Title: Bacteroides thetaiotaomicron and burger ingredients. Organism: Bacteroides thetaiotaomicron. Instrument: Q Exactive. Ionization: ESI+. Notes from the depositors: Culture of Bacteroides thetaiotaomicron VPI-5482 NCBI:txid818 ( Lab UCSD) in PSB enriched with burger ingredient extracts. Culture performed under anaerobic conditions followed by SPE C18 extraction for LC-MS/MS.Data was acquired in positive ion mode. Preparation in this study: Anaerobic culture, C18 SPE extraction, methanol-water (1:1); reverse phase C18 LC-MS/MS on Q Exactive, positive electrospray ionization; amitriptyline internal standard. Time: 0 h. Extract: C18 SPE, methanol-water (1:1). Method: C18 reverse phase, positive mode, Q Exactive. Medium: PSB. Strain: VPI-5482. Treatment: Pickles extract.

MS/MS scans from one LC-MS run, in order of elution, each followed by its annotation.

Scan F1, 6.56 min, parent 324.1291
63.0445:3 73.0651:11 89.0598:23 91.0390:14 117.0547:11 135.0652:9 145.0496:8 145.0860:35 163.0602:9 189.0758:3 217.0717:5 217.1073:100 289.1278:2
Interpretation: Ion formula C12H22NO9+; adduct and structure open.
Peak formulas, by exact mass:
m/z 73.0651 C4H9O+
m/z 89.0598 C4H9O2+
m/z 91.0390 C3H7O3+
m/z 117.0547 C5H9O3+
m/z 135.0652 C5H11O4+
m/z 145.0496 C6H9O4+
m/z 145.0860 C7H13O3+
m/z 163.0602 C6H11O5+
m/z 217.0717 C9H13O6+
m/z 217.1073 C10H17O5+

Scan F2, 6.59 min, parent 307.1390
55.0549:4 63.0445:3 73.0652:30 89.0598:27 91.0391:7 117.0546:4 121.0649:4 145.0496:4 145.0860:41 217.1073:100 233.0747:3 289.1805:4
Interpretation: Ion formula C13H23O8+; adduct and structure open.
Peak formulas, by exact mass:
m/z 55.0549 C4H7+
m/z 73.0652 C4H9O+
m/z 89.0598 C4H9O2+
m/z 91.0391 C3H7O3+
m/z 145.0860 C7H13O3+
m/z 217.1073 C10H17O5+ (loss of C3H6O3)

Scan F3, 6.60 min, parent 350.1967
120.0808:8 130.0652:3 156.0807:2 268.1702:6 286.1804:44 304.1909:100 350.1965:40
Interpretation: C19H28NO5+; most likely C19H27NO5 as [M+H]+. No structure assigned. Class: Carboxylic acids and derivatives.
Peak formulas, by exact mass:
m/z 120.0808 C8H10N+
m/z 268.1702 C18H22NO+ (loss of CH6O4)
m/z 286.1804 C18H24NO2+ (loss of CH2O2 + H2O)
m/z 304.1909 C18H26NO3+ (loss of CH2O2)
m/z 350.1965 C19H28NO5+ precursor

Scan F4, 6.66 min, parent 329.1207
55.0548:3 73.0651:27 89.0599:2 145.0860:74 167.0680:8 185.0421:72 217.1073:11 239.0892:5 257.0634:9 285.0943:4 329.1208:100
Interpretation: C13H22NaO8+; most likely C13H22O8 as [M+Na]+. No structure assigned.
Peak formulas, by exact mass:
m/z 55.0548 C4H7+
m/z 73.0651 C4H9O+
m/z 145.0860 C7H13O3+
m/z 167.0680 C7H12NaO3+
m/z 185.0421 C6H10NaO5+
m/z 217.1073 C10H17O5+
m/z 239.0892 C10H16NaO5+ (loss of C3H6O3)
m/z 257.0634 C9H14NaO7+ (loss of C4H8O)
m/z 285.0943 C11H18NaO7+ (loss of C2H4O)
m/z 329.1208 C13H22NaO8+ precursor

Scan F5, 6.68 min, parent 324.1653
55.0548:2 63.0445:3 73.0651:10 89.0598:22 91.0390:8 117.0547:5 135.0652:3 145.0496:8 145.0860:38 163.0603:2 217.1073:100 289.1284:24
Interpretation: Ion formula C13H26NO8+; adduct and structure open.
Peak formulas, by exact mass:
m/z 73.0651 C4H9O+
m/z 89.0598 C4H9O2+
m/z 91.0390 C3H7O3+
m/z 117.0547 C5H9O3+
m/z 145.0496 C6H9O4+
m/z 145.0860 C7H13O3+
m/z 217.1073 C10H17O5+
m/z 289.1284 C13H21O7+ (loss of H2O + NH3)
